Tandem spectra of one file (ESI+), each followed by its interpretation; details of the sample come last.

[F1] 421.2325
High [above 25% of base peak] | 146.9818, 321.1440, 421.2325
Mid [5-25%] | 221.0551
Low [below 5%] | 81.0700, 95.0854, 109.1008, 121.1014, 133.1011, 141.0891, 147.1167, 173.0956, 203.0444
Likely formula C18H39O7P ([M+Na]+, ion C18H39NaO7P+). Likely class: Organic phosphoric acids and derivatives. (p = 1.00). Retention time: 10.0 min.
Structure candidates for C18H39O7P [M+Na]+, most likely first: Tri(butoxyethyl)phosphate, CCCCOCCOP(=O)(OCCOCCCC)OCCOCCCC 0.17 | something else 0.83

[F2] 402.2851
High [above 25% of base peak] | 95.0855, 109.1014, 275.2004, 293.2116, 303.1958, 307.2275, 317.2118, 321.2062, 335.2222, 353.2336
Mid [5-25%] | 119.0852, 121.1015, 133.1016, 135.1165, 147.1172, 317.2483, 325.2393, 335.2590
Peaks explained: 335.2222 C20H31O4+, 303.1958 C19H27O3+. Likely formula C21H36O6 ([M+NH4]+, ion C21H40NO6+). (p = 0.96). Retention time: 10.0 min.

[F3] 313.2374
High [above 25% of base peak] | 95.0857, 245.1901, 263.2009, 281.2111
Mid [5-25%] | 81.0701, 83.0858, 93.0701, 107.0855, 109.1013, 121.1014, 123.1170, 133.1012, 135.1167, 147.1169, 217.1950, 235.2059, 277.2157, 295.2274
Fragments: 281.2111 C17H29O3+, 263.2009 C17H27O2+. Likely formula C18H32O4 ([M+H]+, ion C18H33O4+). (p = 0.83). Retention time: 9.9 min.

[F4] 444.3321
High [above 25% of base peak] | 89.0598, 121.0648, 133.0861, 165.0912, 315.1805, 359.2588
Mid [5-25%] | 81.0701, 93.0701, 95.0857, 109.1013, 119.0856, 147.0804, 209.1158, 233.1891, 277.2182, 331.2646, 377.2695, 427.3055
Fragments: 315.1805 C16H27O6+, 121.0648 C8H9O+. The ion is C24H46NO6+. (p = 1.00). Retention time: 9.9 min.

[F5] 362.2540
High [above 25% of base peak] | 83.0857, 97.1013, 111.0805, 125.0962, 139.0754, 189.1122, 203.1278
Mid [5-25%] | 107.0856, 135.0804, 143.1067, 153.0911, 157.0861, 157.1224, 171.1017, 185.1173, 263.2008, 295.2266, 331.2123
Assigned ions: 203.1278 C10H19O4+, 189.1122 C9H17O4+, 139.0754 C8H11O2+, 125.0962 C8H13O+, 111.0805 C7H11O+, 83.0857 C6H11+. The ion is C18H36NO6+. Likely class: Fatty Acyls. (p = 0.99). Retention time: 9.9 min.

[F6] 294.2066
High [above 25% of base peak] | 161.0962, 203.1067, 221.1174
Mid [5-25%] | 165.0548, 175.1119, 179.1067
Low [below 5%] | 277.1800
The ion is C17H28NO3+. Likely class: Benzene and substituted derivatives. (p = 1.00). Retention time: 10.0 min.

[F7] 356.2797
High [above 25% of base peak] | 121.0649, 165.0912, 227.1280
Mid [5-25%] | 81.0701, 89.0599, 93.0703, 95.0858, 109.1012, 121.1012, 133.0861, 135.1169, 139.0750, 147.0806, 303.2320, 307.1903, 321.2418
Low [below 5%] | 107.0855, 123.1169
Likely formula C20H34O4 ([M+NH4]+, ion C20H38NO4+). Likely class: Benzene and substituted derivatives. (p = 0.93). Retention time: 10.0 min.
Structure candidates for C20H34O4 [M+NH4]+, most likely first: CC(C)(C)CC(C)(C)c1ccc(OCCOCCOCCO)cc1 0.49 | something else 0.51

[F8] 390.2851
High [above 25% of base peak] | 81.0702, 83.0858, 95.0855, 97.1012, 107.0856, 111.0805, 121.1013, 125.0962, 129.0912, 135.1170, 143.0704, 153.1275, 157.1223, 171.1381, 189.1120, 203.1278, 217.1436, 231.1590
Peaks explained: 231.1590 C12H23O4+, 203.1278 C10H19O4+, 143.0704 C7H11O3+, 135.1170 C10H15+, 125.0962 C8H13O+, 111.0805 C7H11O+. Likely formula C20H36O6 ([M+NH4]+, ion C20H40NO6+). (p = 0.86). Retention time: 9.9 min.

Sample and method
Acquired on: Q Exactive
Preparation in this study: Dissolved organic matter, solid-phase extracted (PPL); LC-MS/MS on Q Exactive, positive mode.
Method: Q Exactive, positive mode, MS2
Material: dissolved organic matter
Data set: DOM Interlab-LCMS Lab1
